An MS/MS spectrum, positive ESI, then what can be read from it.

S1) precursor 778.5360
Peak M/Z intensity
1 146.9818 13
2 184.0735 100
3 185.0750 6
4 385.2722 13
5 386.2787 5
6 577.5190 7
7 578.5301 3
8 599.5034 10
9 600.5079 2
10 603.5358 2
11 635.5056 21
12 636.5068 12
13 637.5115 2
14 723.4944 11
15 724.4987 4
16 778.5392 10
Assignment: Ion C44H77NO8P+, likely [M+H]+ of C44H76NO8P; structure open. Likely class: Glycerophospholipids. Estimated probability 0.94. Observed at 10.5 min.
Peak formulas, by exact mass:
  778.5392: C44H77NO8P+ (precursor)
  723.4944: C41H72O8P+
  635.5056: C42H67O4+
  599.5034: C39H67O4+
  577.5190: C37H69O4+
  184.0735: C5H15NO4P+

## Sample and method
Source given for the study: food metagenome
Mass spectrometer: maXis
Material: xs trout 15
Method: dilution 5x
Project: GFOP - subsets - Qemistree
Repository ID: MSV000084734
